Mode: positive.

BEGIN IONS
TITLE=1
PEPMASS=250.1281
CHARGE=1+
72.0814 24 C4H10N+
74.0606 6 C3H8NO+
84.0449 6 C4H6NO+
84.0812 9 C5H10N+
100.0218 9
112.0217 27
118.0864 7 C5H12NO2+
125.0709 11
131.0576 10
168.1017 13 C9H14NO2+ (loss of CH6O4)
169.0605 57
186.1122 97 C9H16NO3+ (loss of CH2O2 + H2O)
187.1156 11
204.1227 28 C9H18NO4+ (loss of CH2O2)
214.1071 30 C10H16NO4+ (loss of 2 H2O)
215.0481 15
232.1176 100 C10H18NO5+ (loss of H2O)
233.1210 13
END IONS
Ion C10H20NO6+, likely [M+H]+ of C10H19NO6; structure open. Eluted at 19 s.
Chance of each structure for C10H19NO6 [M+H]+: CC(C)C(NCC(=O)C(O)C(O)CO)C(=O)O 23%; CC(C)C(NCC1(O)OCC(O)C1O)C(=O)O (in silico) 4%; O=C(O)C1CCCN1CC(O)C(O)C(O)CO 4%; other 69%

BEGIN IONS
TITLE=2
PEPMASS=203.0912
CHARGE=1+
55.0185 3 C3H3O+
60.0451 4
83.0860 5 C6H11+
93.0703 16 C7H9+
95.0859 2
107.0858 3 C8H11+ (loss of CH4O5)
109.0650 2
111.0806 20 C7H11O+ (loss of C2H4O4)
121.0649 4 C8H9O+ (loss of CH6O4)
121.1012 3
123.0806 2 C8H11O+ (loss of CH4O4)
139.0752 100 C8H11O2+ (loss of CH2O2 + H2O)
140.0786 10
167.0701 26 C9H11O3+ (loss of 2 H2O)
168.0733 2
END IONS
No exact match. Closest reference: Azelaic acid, O=C(O)CCCCCCCC(=O)O ([M+H]+ 189.1121), shifted by +13.9793 (+O -H2). That gives C9H14O5 ([M+H]+). Treat the relationship as a lead only. Eluted at 122 s.

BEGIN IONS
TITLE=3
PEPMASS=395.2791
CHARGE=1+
85.0655 28 C5H9O+
95.0861 19 C7H11+
99.0810 22 C6H11O+
107.0858 36 C8H11+
109.1017 20 C8H13+
125.0962 100 C8H13O+
127.1117 57 C8H15O+
133.1015 24 C10H13+
135.0808 19 C9H11O+
147.1171 23 C11H15+
155.1063 38 C9H15O2+
165.1276 24 C11H17O+
173.1326 20 C13H17+
189.1277 26 C13H17O+
191.1430 22 C13H19O+
209.1536 30 C13H21O2+
277.2168 19 C18H29O2+
295.2271 25 C18H31O3+
END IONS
Ion formula C23H39O5+; adduct and structure open. Eluted at 253 s.

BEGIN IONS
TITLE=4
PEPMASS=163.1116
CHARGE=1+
67.0549 20 C5H7+ (loss of C6H8O)
79.0548 34 C6H7+ (loss of C5H8O)
81.0704 13 C6H9+ (loss of C5H6O)
93.0703 57 C7H9+ (loss of C4H6O)
95.0496 13 C6H7O+ (loss of C5H8)
95.0861 21 C7H11+ (loss of C4H4O)
100.0246 27
105.0338 14 C7H5O+ (loss of C4H10)
105.0701 25 C8H9+ (loss of C3H6O)
107.0858 50 C8H11+ (loss of C3H4O)
117.0700 20 C9H9+ (loss of C2H6O)
119.0856 24 C9H11+ (loss of C2H4O)
121.0650 15 C8H9O+ (loss of C3H6)
135.0803 12 C9H11O+ (loss of C2H4)
135.1169 35 C10H15+ (loss of CO)
139.9821 17
145.1011 55 C11H13+ (loss of H2O)
163.1116 100 C11H15O+ precursor
END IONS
Ion formula C11H15O+; adduct and structure open. Eluted at 213 s.

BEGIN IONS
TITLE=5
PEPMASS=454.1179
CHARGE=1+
69.0341 3
81.0705 2
91.0546 14 C7H7+
97.0288 12 C5H5O2+
115.0392 4
125.0960 3
127.0390 4
129.0699 25 C10H9+
144.0653 25 C6H10NO3+
158.9761 70 C7H5Cl2+
159.9795 6
160.9731 28
162.0759 100 C6H12NO4+
163.0791 3
180.0867 4 C6H14NO5+
275.0384 62 C16H13Cl2+
276.0417 11
277.0354 24
END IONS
Ion C22H26Cl2NO5+, likely [M+H]+ of C22H25Cl2NO5; structure open. Eluted at 217 s.
Chance of each structure for C22H25Cl2NO5 [M+H]+: OCC1OC(NC2CCC(c3ccc(Cl)c(Cl)c3)c3ccccc32)C(O)C(O)C1O 11%; O=C(CNC1CCC(c2ccc(Cl)c(Cl)c2)c2ccccc21)C(O)C(O)C(O)CO (in silico) 4%; other 85%

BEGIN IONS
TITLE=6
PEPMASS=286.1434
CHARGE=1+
69.0706 5 C5H9+
81.0707 4 C6H9+
82.9456 5
91.8877 6
95.0861 7 C7H11+
97.1016 5 C7H13+
109.1015 8 C8H13+
112.0760 5 C6H10NO+
125.0963 4 C8H13O+
133.1014 5 C10H13+
135.0441 18 C8H7O2+
171.0448 4 C11H7O2+
184.1090 4
201.0544 100 C12H9O3+ (loss of C5H11N)
202.0583 14
258.7487 4
268.2277 4
286.1431 66 C17H20NO3+ precursor
END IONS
Ion formula C17H20NO3+; adduct and structure open. Eluted at 277 s.

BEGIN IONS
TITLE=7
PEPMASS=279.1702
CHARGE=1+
81.0704 4 C6H9+
86.0969 100 C5H12N+
87.1003 4
97.0652 5 C6H9O+
107.0857 4
109.0651 6
111.0807 4
120.0809 59 C8H10N+
121.0842 4
123.0805 3
125.0598 3
137.0456 9
149.0231 4 C8H5O3+
166.0862 15 C9H12NO2+
171.1248 3
209.1171 4
219.0566 4
279.1702 6 C15H23N2O3+ precursor
END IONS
Level 3: C15H22N2O3 | [M+H]+ | H-Leu-Phe-OH or isomer | CC(C)CC(N)C(=O)NC(Cc1ccccc1)C(=O)O. Eluted at 156 s.

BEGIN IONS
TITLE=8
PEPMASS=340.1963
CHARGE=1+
70.0657 24
86.0968 27
95.0496 25 C6H7O+
95.0860 27 C7H11+
97.0651 21 C6H9O+
99.0445 33 C5H7O2+
109.0651 21 C7H9O+
111.0806 30 C7H11O+
121.1014 61 C9H13+
125.0962 38 C8H13O+
139.1115 30 C9H15O+
149.0962 49 C10H13O+
165.0913 20 C10H13O2+
167.1065 80 C10H15O2+
185.1169 67 C10H17O3+
195.1013 29 C11H15O3+
213.1120 21 C11H17O4+
305.1592 100 C14H25O7+ (loss of H2O + NH3)
END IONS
Ion formula C14H30NO8+; adduct and structure open. Eluted at 155 s.

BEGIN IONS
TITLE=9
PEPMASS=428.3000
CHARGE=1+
89.0602 23
99.0444 3
105.0338 8 C7H5O+
107.0858 2
113.0599 5 C6H9O2+
115.0391 17 C5H7O3+
123.0806 2
149.0596 100 C9H9O2+
155.1066 3
159.0648 4
193.0858 14 C11H13O3+
203.0910 7 C9H15O5+
205.1220 2
247.1171 5 C11H19O6+
307.1171 3
END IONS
Ion C23H42NO6+, likely [M+NH4]+ of C23H38O6; structure open. Likely class: Benzene and substituted derivatives. Eluted at 238 s.
Chance of each structure for C23H38O6 [M+NH4]+: 2-[2-[2-(2-octoxyethoxy)ethoxy]ethoxy]ethyl benzoate, CCCCCCCCOCCOCCOCCOCCOC(=O)c1ccccc1 (in silico) 21%; CC(C)(C)c1cc(CCC(=O)OCCOCCOCCO)cc(C(C)(C)C)c1O 3%; other 76%

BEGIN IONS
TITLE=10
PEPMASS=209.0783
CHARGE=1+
70.0658 9
91.8886 12
105.0337 19 C7H5O+
129.0183 55 C5H5O4+ (loss of C4H9Na)
135.0804 11 C9H11O+ (loss of H3NaO3)
139.0023 27
147.0287 15
149.0595 58 C9H9O2+ (loss of H5NaO2)
151.0387 10
157.0130 18
167.0701 93 C9H11O3+ (loss of H3NaO)
176.9736 10
181.0858 21
186.9584 8
187.9165 60
192.1022 9
205.9271 25
209.0784 100 C9H14NaO4+ precursor
END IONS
Ion C9H14NaO4+, likely [M+Na]+ of C9H14O4; structure open. Another ion of the same compound would help confirm this. Eluted at 51 s.

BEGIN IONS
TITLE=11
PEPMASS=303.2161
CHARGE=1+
81.0704 22 C6H9+
97.0652 54 C6H9O+
107.0858 26 C8H11+
109.0650 23 C7H9O+
111.0807 26 C7H11O+
121.1012 26 C9H13+
125.0962 46 C8H13O+
127.1117 57 C8H15O+
137.0960 24 C9H13O+
145.1012 26 C11H13+
151.1116 30 C10H15O+
155.1065 41 C9H15O2+
163.1116 100 C11H15O+
181.1222 85
245.1382 27 C12H21O5+ (loss of C4H10)
249.1846 89 C16H25O2+ (loss of 3 H2O)
250.1884 25
267.1951 84 C16H27O3+ (loss of 2 H2O)
END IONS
Ion C16H31O5+, likely [M+H]+ of C16H30O5; structure open. Eluted at 187 s.

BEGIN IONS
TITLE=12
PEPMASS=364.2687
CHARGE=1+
67.0548 82 C5H7+
79.0548 70 C6H7+
81.0704 100 C6H9+
83.0496 57 C5H7O+
83.0860 41 C6H11+
93.0703 90 C7H9+
95.0859 62 C7H11+
99.0807 44 C6H11O+
107.0859 54 C8H11+
109.1014 53 C8H13+
121.1012 59 C9H13+
123.0804 42 C8H11O+
133.1010 56 C10H13+
139.1116 71 C9H15O+
153.0908 57 C9H13O2+
194.1150 63
275.2004 60 C18H27O2+ (loss of H11NO4)
293.2109 59 C18H29O3+ (loss of H9NO3)
END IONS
Ion C18H38NO6+, likely [M+NH4]+ of C18H34O6; structure open. Eluted at 202 s.

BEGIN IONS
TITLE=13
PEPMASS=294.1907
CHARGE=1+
71.0497 23 C4H7O+
95.0858 37 C7H11+
99.0444 32 C5H7O2+
107.0858 25 C8H11+
121.1013 28 C9H13+
123.0805 40 C8H11O+
123.1169 24 C9H15+
125.0598 34 C7H9O2+
125.0961 37 C8H13O+
127.1118 39 C8H15O+
138.0549 23
155.1066 26 C9H15O2+
163.1117 24 C11H15O+
165.1274 22 C11H17O+
189.1274 30
191.1064 24 C12H15O2+
209.1170 100 C12H17O3+ (loss of CH11NO3)
223.1331 24 C13H19O3+ (loss of H9NO3)
END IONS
Ion formula C13H28NO6+; adduct and structure open. Eluted at 157 s.

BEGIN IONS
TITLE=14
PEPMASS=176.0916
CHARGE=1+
55.9351 20
74.0242 24
88.0397 95
88.9688 18
97.0651 31 C6H9O+ (loss of CH5NO3)
106.9922 20
113.0599 26 C6H9O2+ (loss of CH5NO2)
113.0963 15
116.0344 24
125.0024 20
128.9507 80
134.0447 100
135.9452 30
141.0544 46 C7H9O3+ (loss of H2O + NH3)
141.0908 33
146.9612 25
159.0650 22 C7H11O4+ (loss of NH3)
172.9521 26
END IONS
Ion formula C7H14NO4+; adduct and structure open. Eluted at 46 s.

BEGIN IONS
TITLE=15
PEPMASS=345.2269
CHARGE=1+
71.0862 30 C5H11+
81.0704 36 C6H9+
93.0703 38 C7H9+
95.0860 36 C7H11+
99.0809 37 C6H11O+
107.0857 46 C8H11+
123.0806 37 C8H11O+
125.0963 39 C8H13O+
135.0805 31 C9H11O+
149.0962 30 C10H13O+
151.1116 27 C10H15O+
153.0910 76 C9H13O2+
155.1066 36 C9H15O2+
163.1116 81 C11H15O+
171.1015 40 C9H15O3+
249.1846 100 C16H25O2+ (loss of C2H8O4)
275.2003 35
293.2107 43
END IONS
Ion formula C18H33O6+; adduct and structure open. Eluted at 219 s.

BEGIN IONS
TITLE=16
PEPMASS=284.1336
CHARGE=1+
56.0502 12 C3H6N+
61.0113 2
70.0657 2
84.0449 10 C4H6NO+
102.0552 12 C4H8NO2+
104.0531 34
110.0714 2
130.0498 17 C5H8NO3+
133.0317 38
136.0756 3
137.0457 100 C4H9O5+
148.0602 29 C5H10NO4+
149.0635 2
150.0582 72
164.0704 3
END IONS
Ion formula C10H22NO8+; adduct and structure open. Another ion of the same compound would help confirm this. Eluted at 18 s.

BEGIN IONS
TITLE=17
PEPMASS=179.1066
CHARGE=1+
76.0222 17
81.0704 21 C6H9+ (loss of C5H6O2)
89.0602 19
93.0704 28 C7H9+ (loss of C4H6O2)
95.0494 22 C6H7O+ (loss of C5H8O)
97.0288 100 C5H5O2+ (loss of C6H10)
105.0701 22 C8H9+ (loss of C3H6O2)
107.0706 19
107.0859 30 C8H11+ (loss of C3H4O2)
111.9685 64
119.0856 23 C9H11+ (loss of C2H4O2)
121.0650 16 C8H9O+ (loss of C3H6O)
121.1015 24 C9H13+ (loss of C2H2O2)
133.1012 59 C10H13+ (loss of CH2O2)
135.0803 22 C9H11O+ (loss of C2H4O)
137.0960 16 C9H13O+ (loss of C2H2O)
161.0959 27 C11H13O+ (loss of H2O)
179.1063 30 C11H15O2+ precursor
END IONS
Ion formula C11H15O2+; adduct and structure open. Eluted at 167 s.

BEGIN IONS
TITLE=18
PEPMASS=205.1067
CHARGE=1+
79.0547 6 C6H7+
81.0704 12 C6H9+
95.0858 19 C7H11+
96.0893 2
105.0701 11 C8H9+
123.0804 100 C8H11O+ (loss of CH6O4)
124.0838 9
125.0597 2
128.9506 2
133.0647 3
141.0908 14 C8H13O2+ (loss of CH2O2 + H2O)
151.0751 51 C9H11O2+ (loss of 3 H2O)
152.0785 6
163.9401 2
169.0856 32 C9H13O3+ (loss of 2 H2O)
170.0891 5
187.0963 22 C9H15O4+ (loss of H2O)
188.0994 3
END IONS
Ion C9H17O5+, likely [M+H]+ of C9H16O5; structure open. Eluted at 107 s.

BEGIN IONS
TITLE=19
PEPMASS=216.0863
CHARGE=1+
95.0495 37 C6H7O+
97.0652 10 C6H9O+
99.0443 14 C5H7O2+
111.0806 10 C7H11O+
120.0808 27
123.0441 21 C7H7O2+ (loss of C2H7NO3)
135.0802 10
139.0752 11 C8H11O2+ (loss of CH3NO3)
140.0467 100 C7H8O3+•
141.0500 11
153.0906 11
155.0700 63 C8H11O3+ (loss of CH3NO2)
163.0754 12
172.1330 28
176.9719 12
181.0856 18
199.0598 21 C9H11O5+ (loss of NH3)
199.0961 13
END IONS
Ion formula C9H14NO5+; adduct and structure open. Likely class: Benzene and substituted derivatives. Eluted at 40 s.

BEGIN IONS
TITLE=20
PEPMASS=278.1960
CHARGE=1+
71.0497 43 C4H7O+
73.0653 46 C4H9O+
81.0703 24 C6H9+
93.0704 36 C7H9+
97.0652 24 C6H9O+
99.0807 21 C6H11O+
107.0857 23 C8H11+
111.0806 18 C7H11O+
145.1009 16 C11H13+
149.0233 19
149.0958 16 C10H13O+
163.1115 16 C11H15O+
165.1273 25 C11H17O+
183.1378 100 C11H19O2+ (loss of C2H9NO3)
184.1414 15
219.0567 29
227.1276 19
243.1586 43 C13H23O4+ (loss of H2O + NH3)
END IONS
Ion C13H28NO5+, likely [M+NH4]+ of C13H24O5; structure open. Eluted at 182 s.

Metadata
Organism: Homo sapiens
Instrument: Q Exactive
Study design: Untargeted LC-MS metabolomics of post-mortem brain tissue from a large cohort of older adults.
Material: brain tissue
Study: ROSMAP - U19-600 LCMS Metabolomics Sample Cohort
